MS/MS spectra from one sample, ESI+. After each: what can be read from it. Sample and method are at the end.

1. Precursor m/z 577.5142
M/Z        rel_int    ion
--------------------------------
577.5143   100        C37H69O4+ (precursor)
95.0848    83         C7H11+
109.1002   47         C8H13+
97.1004    32         C7H13+
121.1001   28         C9H13+
135.1156   27         C10H15+
123.1158   27         C9H15+
265.2503   23         C18H33O+
111.1159   16         C8H15+
149.1310   15         C11H17+
239.2349   14         C16H31O+
137.1313   12         C10H17+
247.2399   9          C18H31+
93.0692    8          C7H9+
107.0847   7          C8H11+
151.1467   7          C11H19+
163.1469   6          C12H19+
165.1620   5          C12H21+
125.1315   3
221.2237   3
237.2181   3
153.1263   2
113.0949   2
99.0796    2
111.0799   2
177.1619   2
179.1774   2
97.0643    2
Interpretation: Composition C37H69O4+; not identified further. Likely class: Glycerolipids. Confidence 1.00. Eluted at 31.0 min.

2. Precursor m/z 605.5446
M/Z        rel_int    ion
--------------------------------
605.5449   100        C39H73O4+ (precursor)
95.0848    66         C7H11+
109.1003   45         C8H13+
97.1005    35         C7H13+
135.1156   25         C10H15+
121.1001   24         C9H13+
123.1159   22         C9H15+
265.2503   22         C18H33O+
111.1159   20         C8H15+
149.1313   12         C11H17+
247.2400   10         C18H31+
137.1314   9          C10H17+
267.2665   8          C18H35O+
93.0692    7          C7H9+
151.1467   6          C11H19+
107.0846   6          C8H11+
165.1623   5          C12H21+
153.1262   3          C10H17O+
249.2555   3          C18H33+
163.1468   3          C12H19+
125.1318   3          C9H17+
99.0799    2
341.3032   2
139.1110   2
179.1784   2
177.1614   2
97.0643    2
167.1405   1
Interpretation: Likely formula C39H74O5 ([M+H-H2O]+, ion C39H73O4+). Likely class: Glycerolipids. Confidence 0.95. Eluted at 31.1 min.

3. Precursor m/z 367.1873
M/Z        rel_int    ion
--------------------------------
367.1875   100        C23H27O4+ (precursor)
349.1774   44         C23H25O3+ loss of H2O
233.1520   22         C15H21O2+ loss of C8H6O2
147.0430   10         C9H7O2+
321.1826   5          C22H25O2+ loss of CH2O2
284.2927   5
249.1468   4          C15H21O3+ loss of C8H6O
311.1255   2
255.0634   1
285.2963   1
311.1617   1
273.0658   1
Interpretation: Composition C23H27O4+; not identified further. Confidence 0.99. Eluted at 31.2 min.

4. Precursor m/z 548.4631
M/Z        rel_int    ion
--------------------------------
270.2770   100        C17H36NO+
548.4633   62         C34H62NO4+ (precursor)
219.1725   56         C15H23O+
376.3908   37         C26H50N+ loss of C8H12O4
394.4013   13         C26H52NO+ loss of C8H10O3
210.1837   9          C13H24NO+
211.1873   5
305.2089   4
288.2875   3
474.3636   3
Interpretation: Formula only (level 4): ion C34H62NO4+; adduct uncertain. Eluted at 31.5 min.

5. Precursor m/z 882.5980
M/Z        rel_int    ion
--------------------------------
184.0719   100        C5H15NO4P+
283.0172   39
882.5939   26         C52H85NO8P+ (precursor)
795.4783   15
286.9896   11
284.0189   6
600.5140   6
622.4803   6          C40H64NO4+
754.9640   5
738.7448   5
671.3969   4
632.8457   4
480.4751   4
312.6970   4
550.7993   4
91.0614    4
564.1618   4
629.8396   4
351.8696   4
Interpretation: Level 3: PC 44:10 | C52H84NO8P | [M+H]+. Sum composition; the individual chains are not resolved. Eluted at 31.7 min.

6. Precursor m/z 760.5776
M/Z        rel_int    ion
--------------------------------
184.0720   100        C5H15NO4P+
760.5664   16
506.4169   12         C31H56NO4+
Interpretation: Likely formula C42H82NO8P ([M+H]+, ion C42H83NO8P+). Likely class: Glycerophospholipids. Confidence 0.99. Eluted at 31.8 min.

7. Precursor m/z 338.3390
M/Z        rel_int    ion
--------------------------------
338.3390   100        C22H44NO+ (precursor)
303.3023   47         C22H39+ loss of H2O + NH3
321.3126   40         C22H41O+ loss of NH3
97.1005    24         C7H13+
135.1157   18         C10H15+
95.0849    17         C7H11+
111.1160   17         C8H15+
149.1312   16         C11H17+ loss of C11H27NO
109.1004   16         C8H13+
114.0905   15         C6H12NO+
128.1060   13         C7H14NO+
121.1003   12         C9H13+
163.1468   12         C12H19+ loss of C10H25NO
142.1216   10         C8H16NO+ loss of C14H28
123.1159   10         C9H15+
100.0750   9          C5H10NO+
125.0951   8          C8H13O+
139.1107   8          C9H15O+ loss of C13H29N
111.0797   8          C7H11O+
156.1370   8          C9H18NO+ loss of C13H26
170.1524   7          C10H20NO+ loss of C12H24
125.1315   7          C9H17+
177.1625   7          C13H21+ loss of C9H23NO
184.1682   6          C11H22NO+ loss of C11H22
137.1314   6          C10H17+
153.1261   5          C10H17O+ loss of C12H27N
107.0847   5          C8H11+
191.1779   5
Interpretation: Likely formula C22H43NO ([M+H]+, ion C22H44NO+). Likely class: Fatty Acyls. Confidence 0.97. Eluted at 31.9 min.

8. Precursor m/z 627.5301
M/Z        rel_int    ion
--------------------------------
341.3021   100        C21H41O3+
95.0849    42         C7H11+
119.0846   27         C9H11+
109.1003   25         C8H13+
91.0536    24         C7H7+
133.1001   23         C10H13+
627.5302   21         C41H71O4+ (precursor)
105.0691   19         C8H9+
203.1776   17         C15H23+
97.1005    15         C7H13+
123.1159   14         C9H15+
93.0692    14         C7H9+
147.1156   11         C11H15+
121.1001   11         C9H13+
107.0846   10         C8H11+
395.3125   10         C24H43O4+
131.0845   9          C10H11+
117.0690   8          C9H9+
135.1156   7          C10H15+
111.1159   7          C8H15+
171.1155   6          C13H15+
161.1312   6          C12H17+
269.2249   6          C20H29+
145.0998   6          C11H13+
157.0995   5          C12H13+
137.1310   5          C10H17+
175.1465   4          C13H19+
143.0845   4
Interpretation: Likely formula C41H72O5 ([M+H-H2O]+, ion C41H71O4+). Likely class: Glycerolipids. Confidence 0.95. Eluted at 32.0 min.

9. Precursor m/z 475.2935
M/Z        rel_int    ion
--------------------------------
363.1686   100        C20H28O4P+ loss of C8H16
307.1068   57         C16H20O4P+ loss of C12H24
419.2304   29         C24H36O4P+ loss of C4H8
251.0444   10         C12H12O4P+
475.2921   2          C28H44O4P+ (precursor)
Interpretation: Likely formula C28H43O4P ([M+H]+, ion C28H44O4P+). Likely class: Organic phosphoric acids and derivatives. Confidence 0.99. Eluted at 32.0 min.
Candidates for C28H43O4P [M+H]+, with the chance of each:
bis(2,4-ditert-butylphenyl) hydrogen phosphate, CC(C)(C)c1ccc(OP(=O)(O)Oc2ccc(C(C)(C)C)cc2C(C)(C)C)c(C(C)(C)C)c1 (0.36)
something else (0.64)

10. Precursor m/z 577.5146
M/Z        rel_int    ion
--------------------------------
95.0849    100        C7H11+
577.5147   74         C37H69O4+ (precursor)
109.1003   71         C8H13+
97.1005    44         C7H13+
121.1003   34         C9H13+
123.1159   34         C9H15+
135.1157   33         C10H15+
111.1160   19         C8H15+
265.2507   18         C18H33O+
149.1313   16         C11H17+
137.1315   14         C10H17+
239.2353   11         C16H31O+
107.0847   11         C8H11+
247.2399   9          C18H31+
93.0690    9          C7H9+
151.1468   9          C11H19+
165.1625   6          C12H21+
163.1470   5          C12H19+
125.1318   5          C9H17+
167.1425   3
99.0804    3
113.0954   3
125.0956   3
111.0799   3
97.0644    3
221.2247   2
179.1780   2
177.1630   2
Interpretation: Composition C37H69O4+; not identified further. Likely class: Glycerolipids. Confidence 1.00. Eluted at 32.1 min.

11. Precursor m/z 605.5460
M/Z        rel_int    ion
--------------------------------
605.5448   100        C39H73O4+ (precursor)
95.0848    64         C7H11+
109.1003   48         C8H13+
97.1005    36         C7H13+
135.1157   26         C10H15+
121.1002   26         C9H13+
123.1159   24         C9H15+
265.2505   23         C18H33O+
111.1160   19         C8H15+
247.2399   12         C18H31+
149.1311   12         C11H17+
137.1313   10         C10H17+
107.0847   7          C8H11+
267.2665   7          C18H35O+
93.0691    7          C7H9+
151.1468   7          C11H19+
163.1471   6          C12H19+
165.1624   5          C12H21+
125.1313   4          C9H17+
493.2484   4
549.3127   3
111.0799   3          C7H11O+
249.2554   3
153.1256   3
99.0797    2
167.1418   2
177.1634   2
179.1777   2
Interpretation: Composition C39H73O4+; not identified further. Likely class: Glycerolipids. Confidence 1.00. Eluted at 32.2 min.

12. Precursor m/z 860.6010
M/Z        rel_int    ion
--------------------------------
264.2666   100        C18H34N+
252.2665   21         C17H34N+
184.0719   12         C9H12O4+•
282.2770   9          C18H36NO+
520.5048   5          C34H66NO2+
283.0167   4
518.4883   3
207.9964   3
Interpretation: Likely formula C46H85NO13 ([M+H]+, ion C46H86NO13+). Likely class: Sphingolipids. Confidence 0.99. Eluted at 32.3 min.

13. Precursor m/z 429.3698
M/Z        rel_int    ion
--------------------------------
165.0897   100        C10H13O2+
270.2771   39
429.3727   38         C29H49O2+ (precursor)
185.1523   35         C11H21O2+
163.1105   19         C11H15O+
205.1207   14         C13H17O2+
191.1053   11         C12H15O2+
219.1362   10         C14H19O2+
177.0896   9          C11H13O2+
271.2805   8
149.0949   7          C10H13O+
233.1520   6          C15H21O2+ loss of C14H28
175.1104   6          C12H15O+
401.3380   6          C27H45O2+ loss of C2H4
186.1556   4
303.2297   4          C20H31O2+ loss of C9H18
201.1260   4          C14H17O+
289.2139   4          C19H29O2+ loss of C10H20
247.1675   4
411.3596   4
275.1984   3
95.0848    3
261.1833   3
187.1103   3
189.1261   3
373.3074   2
317.2447   2
215.1418   2
Interpretation: Composition C29H49O2+; not identified further. Likely class: Prenol lipids. Confidence 0.99. Eluted at 32.6 min.
Candidates, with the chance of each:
Cc1c(C)c2c(c(C)c1O)C=CC(C)(CCCC(C)CCCC(C)CCCC(C)C)O2 as [M+H]+ (0.12)
Tocopherylquinone, CC1=C(C)C(=O)C(CCC(C)(O)CCCC(C)CCCC(C)CCCC(C)C)=C(C)C1=O as [M+H-H2O]+ (0.09)
Cc1c(C)c2c(c(C)c1O)CCC(C)(CCCC(C)CCCC(C)CCCC(C)(C)O)O2 as [M+H-H2O]+ (0.04)
13-hydroxy-alpha-tocopherol, Cc1c(C)c2c(c(C)c1O)CCC(C)(CCCC(C)CCCC(C)CCCC(C)CO)O2 as [M+H-H2O]+ (0.03)
something else (0.72)

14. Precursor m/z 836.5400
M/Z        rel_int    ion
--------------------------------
184.0719   100
651.5292   39
207.9963   15
341.3020   8          C21H41O3+
95.0848    6          C7H11+
185.0755   5
131.0845   5          C10H11+
119.0846   4
109.1004   4
145.0997   4
91.0537    4
93.0693    4
748.4884   3
107.0848   3
97.1006    3
117.0689   3
120.9651   3
121.1001   3
749.4962   3
123.1158   3
354.2964   2
105.0690   2
159.1153   2
133.1003   2
Interpretation: Lipid: PS 40:6 (C46H78NO10P, [M+H]+). Only the total of carbons and double bonds is known. Eluted at 32.9 min.

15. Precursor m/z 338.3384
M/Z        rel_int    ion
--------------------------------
338.3390   100        C22H44NO+ (precursor)
303.3023   47         C22H39+ loss of H2O + NH3
321.3126   42         C22H41O+ loss of NH3
97.1005    25         C7H13+
135.1157   19         C10H15+
95.0849    18         C7H11+
111.1160   17         C8H15+
149.1312   17         C11H17+ loss of C11H27NO
114.0905   16         C6H12NO+
109.1004   15         C8H13+
121.1002   13         C9H13+
128.1060   12         C7H14NO+
163.1468   12         C12H19+ loss of C10H25NO
123.1160   10         C9H15+
142.1215   9          C8H16NO+ loss of C14H28
100.0750   9          C5H10NO+
139.1107   8          C9H15O+ loss of C13H29N
177.1625   8          C13H21+ loss of C9H23NO
111.0796   8          C7H11O+
125.0951   8          C8H13O+
156.1371   8          C9H18NO+ loss of C13H26
170.1526   7          C10H20NO+ loss of C12H24
125.1314   6          C9H17+
184.1682   6          C11H22NO+ loss of C11H22
191.1780   6
153.1261   5          C10H17O+ loss of C12H27N
97.0642    5          C6H9O+
107.0847   5          C8H11+
Interpretation: Likely formula C22H43NO ([M+H]+, ion C22H44NO+). Likely class: Fatty Acyls. Confidence 0.97. Eluted at 33.0 min.

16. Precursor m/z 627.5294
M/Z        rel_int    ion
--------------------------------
341.3024   100        C21H41O3+
95.0849    34         C7H11+
119.0848   25         C9H11+
109.1004   22         C8H13+
91.0537    21         C7H7+
133.1002   19         C10H13+
203.1778   19         C15H23+
627.5311   18         C41H71O4+ (precursor)
105.0691   18         C8H9+
93.0693    14         C7H9+
97.1005    13         C7H13+
123.1160   12         C9H15+
121.1003   11         C9H13+
131.0845   9          C10H11+
117.0690   9          C9H9+
107.0848   9          C8H11+
147.1159   8          C11H15+
145.1001   8          C11H13+
395.3127   8          C24H43O4+
135.1157   7          C10H15+
171.1157   6          C13H15+
111.1161   5          C8H15+
269.2242   5          C20H29+
185.1308   5          C14H17+
161.1313   4          C12H17+
175.1466   4          C13H19+
339.2878   4
137.1313   4
Interpretation: Likely formula C41H72O5 ([M+H-H2O]+, ion C41H71O4+). Likely class: Glycerolipids. Confidence 0.95. Eluted at 33.1 min.

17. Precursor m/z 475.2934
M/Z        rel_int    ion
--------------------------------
363.1685   100        C20H28O4P+ loss of C8H16
307.1067   75         C16H20O4P+ loss of C12H24
419.2305   39         C24H36O4P+ loss of C4H8
251.0447   16         C12H12O4P+
419.3021   2
Interpretation: Likely formula C28H43O4P ([M+H]+, ion C28H44O4P+). Likely class: Organic phosphoric acids and derivatives. Confidence 0.99. Eluted at 33.1 min.
Candidates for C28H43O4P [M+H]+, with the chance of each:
bis(2,4-ditert-butylphenyl) hydrogen phosphate, CC(C)(C)c1ccc(OP(=O)(O)Oc2ccc(C(C)(C)C)cc2C(C)(C)C)c(C(C)(C)C)c1 (0.36)
something else (0.64)

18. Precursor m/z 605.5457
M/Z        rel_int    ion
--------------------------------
605.5447   100        C39H73O4+ (precursor)
95.0848    65         C7H11+
109.1003   45         C8H13+
97.1005    36         C7H13+
123.1159   25         C9H15+
135.1156   24         C10H15+
265.2504   24         C18H33O+
121.1001   24         C9H13+
111.1159   20         C8H15+
549.3079   13
149.1312   12         C11H17+
137.1313   10         C10H17+
247.2399   10         C18H31+
493.2462   8
107.0846   7          C8H11+
267.2658   7          C18H35O+
151.1468   7          C11H19+
93.0692    7          C7H9+
163.1466   6          C12H19+
165.1622   6          C12H21+
125.1311   4          C9H17+
153.1262   3          C10H17O+
249.2551   3          C18H33+
113.0953   2
99.0796    2
111.0796   2
437.1822   2
191.1791   2
Interpretation: Composition C39H73O4+; not identified further. Likely class: Glycerolipids. Confidence 1.00. Eluted at 33.3 min.

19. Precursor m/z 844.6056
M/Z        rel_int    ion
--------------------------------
264.2667   100        C18H34N+
252.2667   14         C17H34N+
282.2771   11         C18H36NO+
184.0719   7
504.5093   4
256.2617   2
Interpretation: Likely formula C46H87NO13 ([M+H-H2O]+, ion C46H86NO12+). Likely class: Sphingolipids. Confidence 0.98. Eluted at 33.6 min.

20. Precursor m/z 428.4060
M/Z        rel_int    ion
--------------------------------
428.4064   100        C26H54NO3+ (precursor)
185.1523   54         C11H21O2+
270.2771   50         C17H36NO+ loss of C9H18O2
288.2882   1
246.2045   1
Interpretation: Composition C26H54NO3+; not identified further. Confidence 0.91. Eluted at 34.0 min.

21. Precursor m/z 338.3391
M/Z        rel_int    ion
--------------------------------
338.3387   100        C22H44NO+ (precursor)
303.3021   46         C22H39+ loss of H2O + NH3
321.3124   43         C22H41O+ loss of NH3
97.1004    25         C7H13+
135.1156   20         C10H15+
111.1159   20         C8H15+
149.1311   18         C11H17+ loss of C11H27NO
95.0848    17         C7H11+
114.0904   16         C6H12NO+
109.1003   15         C8H13+
121.1002   14         C9H13+
128.1059   12         C7H14NO+
163.1467   12         C12H19+ loss of C10H25NO
123.1159   11         C9H15+
100.0750   9          C5H10NO+
142.1214   9          C8H16NO+ loss of C14H28
125.0950   8          C8H13O+
177.1624   8          C13H21+ loss of C9H23NO
125.1313   7          C9H17+
139.1105   7          C9H15O+ loss of C13H29N
111.0796   7          C7H11O+
156.1369   7          C9H18NO+ loss of C13H26
170.1524   7          C10H20NO+ loss of C12H24
191.1778   6
153.1261   6          C10H17O+ loss of C12H27N
226.2147   5          C14H28NO+ loss of C8H16
137.1311   5          C10H17+
107.0847   5          C8H11+
Interpretation: Likely formula C22H43NO ([M+H]+, ion C22H44NO+). Likely class: Fatty Acyls. Confidence 0.97. Eluted at 34.0 min.

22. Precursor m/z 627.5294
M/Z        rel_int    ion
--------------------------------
341.3021   100        C21H41O3+
95.0849    38         C7H11+
119.0846   26         C9H11+
109.1003   24         C8H13+
105.0691   22         C8H9+
133.1001   21         C10H13+
627.5305   20         C41H71O4+ (precursor)
91.0536    19         C7H7+
203.1777   18         C15H23+
93.0692    16         C7H9+
123.1160   15         C9H15+
97.1005    13         C7H13+
121.1000   11         C9H13+
107.0845   10         C8H11+
131.0845   10         C10H11+
147.1156   9          C11H15+
395.3104   8
117.0690   7          C9H9+
157.1005   6          C12H13+
111.1160   6          C8H15+
145.0998   6          C11H13+
135.1157   6          C10H15+
137.1311   5          C10H17+
267.2661   5          C18H35O+
269.2255   5          C20H29+
161.1318   5          C12H17+
171.1152   5          C13H15+
339.2858   4          C21H39O3+
Interpretation: Likely formula C41H72O5 ([M+H-H2O]+, ion C41H71O4+). Likely class: Glycerolipids. Confidence 0.95. Eluted at 34.3 min.

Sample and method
Source: Homo sapiens
MS platform: LTQ Orbitrap Velos
Preparation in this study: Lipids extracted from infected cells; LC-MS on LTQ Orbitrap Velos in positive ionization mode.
Dose: MOI 5
Strain: 2B4
Time: 12 h post-infection
Material: cells
Method: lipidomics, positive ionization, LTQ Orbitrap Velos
Treatment: icSARS-CoV delta ORF6 mutant infection
Title: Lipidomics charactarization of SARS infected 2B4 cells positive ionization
Tags: proteomics
